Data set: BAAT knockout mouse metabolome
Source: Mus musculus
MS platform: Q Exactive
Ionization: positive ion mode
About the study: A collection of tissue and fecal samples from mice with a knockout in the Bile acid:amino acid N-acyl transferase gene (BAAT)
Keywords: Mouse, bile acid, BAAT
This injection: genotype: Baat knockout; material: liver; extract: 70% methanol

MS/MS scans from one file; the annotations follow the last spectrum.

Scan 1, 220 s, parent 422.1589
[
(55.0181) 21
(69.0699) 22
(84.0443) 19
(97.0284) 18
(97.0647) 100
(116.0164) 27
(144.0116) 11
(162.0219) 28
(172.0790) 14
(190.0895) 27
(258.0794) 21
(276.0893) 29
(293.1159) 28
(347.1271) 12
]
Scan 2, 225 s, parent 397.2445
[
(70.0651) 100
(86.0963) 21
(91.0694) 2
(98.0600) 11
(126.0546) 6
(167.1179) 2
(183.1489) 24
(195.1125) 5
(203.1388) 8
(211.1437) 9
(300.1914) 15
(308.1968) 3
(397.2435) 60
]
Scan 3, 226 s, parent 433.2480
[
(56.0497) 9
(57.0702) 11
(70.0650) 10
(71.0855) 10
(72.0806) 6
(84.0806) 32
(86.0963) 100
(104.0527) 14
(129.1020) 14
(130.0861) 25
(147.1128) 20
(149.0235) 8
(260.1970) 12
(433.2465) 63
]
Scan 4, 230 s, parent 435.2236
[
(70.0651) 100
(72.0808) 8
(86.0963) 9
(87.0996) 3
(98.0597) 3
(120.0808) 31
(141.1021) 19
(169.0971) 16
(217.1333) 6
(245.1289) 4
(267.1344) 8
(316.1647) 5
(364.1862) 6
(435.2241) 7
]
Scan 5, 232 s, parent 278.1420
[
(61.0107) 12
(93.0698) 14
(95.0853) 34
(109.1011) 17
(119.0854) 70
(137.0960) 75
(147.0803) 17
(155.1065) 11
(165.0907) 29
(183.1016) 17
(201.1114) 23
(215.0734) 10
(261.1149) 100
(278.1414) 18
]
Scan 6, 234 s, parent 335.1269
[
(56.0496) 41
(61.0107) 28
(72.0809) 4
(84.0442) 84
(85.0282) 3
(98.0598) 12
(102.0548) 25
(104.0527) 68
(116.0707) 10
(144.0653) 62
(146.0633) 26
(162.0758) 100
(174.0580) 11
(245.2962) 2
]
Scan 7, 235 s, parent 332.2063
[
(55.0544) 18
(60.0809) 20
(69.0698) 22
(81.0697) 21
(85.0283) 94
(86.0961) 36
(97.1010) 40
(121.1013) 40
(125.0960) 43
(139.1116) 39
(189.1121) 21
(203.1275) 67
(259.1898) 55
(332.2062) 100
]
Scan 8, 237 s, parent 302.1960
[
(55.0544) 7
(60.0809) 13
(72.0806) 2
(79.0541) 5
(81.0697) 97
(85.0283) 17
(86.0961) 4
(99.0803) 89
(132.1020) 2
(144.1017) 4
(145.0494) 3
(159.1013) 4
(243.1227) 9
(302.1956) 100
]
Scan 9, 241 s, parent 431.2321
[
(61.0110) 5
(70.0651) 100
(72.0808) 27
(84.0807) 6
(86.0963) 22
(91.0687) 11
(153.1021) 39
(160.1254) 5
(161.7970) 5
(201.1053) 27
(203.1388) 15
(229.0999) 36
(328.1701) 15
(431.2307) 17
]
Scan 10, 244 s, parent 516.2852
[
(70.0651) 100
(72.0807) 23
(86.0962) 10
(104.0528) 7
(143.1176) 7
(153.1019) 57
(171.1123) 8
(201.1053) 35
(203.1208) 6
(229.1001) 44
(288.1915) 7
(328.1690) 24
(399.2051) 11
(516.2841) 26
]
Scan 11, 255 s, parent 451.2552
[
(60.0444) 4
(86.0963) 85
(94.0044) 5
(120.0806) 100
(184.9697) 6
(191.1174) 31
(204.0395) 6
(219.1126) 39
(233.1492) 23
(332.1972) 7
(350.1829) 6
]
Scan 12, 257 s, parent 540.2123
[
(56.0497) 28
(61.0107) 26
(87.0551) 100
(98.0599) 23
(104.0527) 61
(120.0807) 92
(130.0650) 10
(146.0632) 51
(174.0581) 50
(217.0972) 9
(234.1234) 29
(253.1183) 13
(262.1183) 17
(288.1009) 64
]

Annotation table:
1 (422.1589): Fragment formulas: 293.1159 C11H21N2O5S+, 276.0893 C11H18NO5S+, 190.0895 C8H16NO2S+, 162.0219 C5H8NO3S+, 116.0164 C4H6NOS+, 97.0647 C6H9O+. Ion C16H28N3O8S+, likely [M+H]+ of C16H27N3O8S; structure open. (p = 0.92).
Ranked candidates for C16H27N3O8S [M+H]+: CCCC(CC(=O)O)SCC(NC(=O)CCC(N)C(=O)O)C(=O)NCC(=O)O (in silico): 0.11; CCC(O)C(CC=O)SCC(NC(=O)CCC(N)C(=O)O)C(=O)NCC(=O)O (in silico): 0.03; not listed: 0.86
2 (397.2445): Ion C19H33N4O5+, likely [M+H]+ of C19H32N4O5; structure open.
Ranked candidates for C19H32N4O5 [M+H]+: CC(C)CC(NC(=O)C1CCCN1C(=O)C1CCCN1)C(=O)NC(C)C(=O)O (in silico): 0.17; CCC(C)C(NC(=O)C1CCCN1C(=O)C1CCCN1)C(=O)NC(C)C(=O)O (in silico): 0.04; not listed: 0.79
3 (433.2480): Fragments: 147.1128 C6H15N2O2+, 130.0861 C6H12NO2+, 129.1020 C6H13N2O+, 104.0527 C4H10NS+, 86.0963 C5H12N+, 84.0806 C5H10N+. Ion C19H37N4O5S+, likely [M+H]+ of C19H36N4O5S; structure open. (p = 0.93)
4 (435.2236): Fragment formulas: 169.0971 C8H13N2O2+, 141.1021 C7H13N2O+, 120.0808 C8H10N+, 70.0651 C4H8N+. Ion C21H31N4O6+, likely [M+H]+ of C21H30N4O6; structure open. Likely class: Polypeptides. (p = 0.99).
Ranked candidates for C21H30N4O6 [M+H]+: CC(N)C(=O)N1CCCC1C(=O)NC(Cc1ccccc1)C(=O)NC(C(=O)O)C(C)O (in silico): 0.21; not listed: 0.79
5 (278.1420): Main product ions: 261.1149 C12H21O4S+, 137.0960 C9H13O+. Ion formula C12H24NO4S+; adduct and structure open. (p = 0.99)
6 (335.1269): Peaks explained: 162.0758 C6H12NO4+, 144.0653 C6H10NO3+, 104.0527 C4H10NS+, 84.0442 C4H6NO+, 61.0107 C2H5S+, 56.0496 C3H6N+. Ion C13H23N2O6S+, likely [M+H]+ of C13H22N2O6S; structure open. (p = 0.94).
Ranked candidates for C13H22N2O6S [M+H]+: COC(=O)C(CCC(=O)O)NC(=O)C(CCSC)NC(C)=O (in silico): 0.20; not listed: 0.80
7 (332.2063): Fragments: 259.1898 C14H27O4+, 203.1275 C10H19O4+, 85.0283 C4H5O2+. [M+H]+ of CAR 9:1;O2, C16H29NO6 (rule-based lipid annotation).
8 (302.1960): Ion C15H28NO5+, likely [M+H]+ of C15H27NO5; structure open.
9 (431.2321): Ion C19H35N4O5S+, likely [M+H]+ of C19H34N4O5S; structure open.
10 (516.2852): Ion C23H42N5O6S+, likely [M+H]+ of C23H41N5O6S; structure open.
Ranked candidates for C23H41N5O6S [M+H]+: CSCCC(NC(=O)C1CCCN1)C(=O)NC(CC(C)C)C(=O)NCC(=O)NC(C(=O)O)C(C)C (in silico): 0.13; CCC(C)C(NC(=O)C(CCSC)NC(=O)C1CCCN1)C(=O)NCC(=O)NC(C(=O)O)C(C)C (in silico): 0.03; not listed: 0.84
11 (451.2552): Ion C22H35N4O6+, likely [M+H]+ of C22H34N4O6; structure open.
12 (540.2123): Ion C23H34N5O8S+, likely [M+H]+ of C23H33N5O8S; structure open.
Ranked candidates for C23H33N5O8S [M+H]+: CSCCC(NC(C)=O)C(=O)NC(CC(N)=O)C(=O)NC(Cc1ccccc1)C(=O)NC(CO)C(=O)O (in silico): 0.23; not listed: 0.77
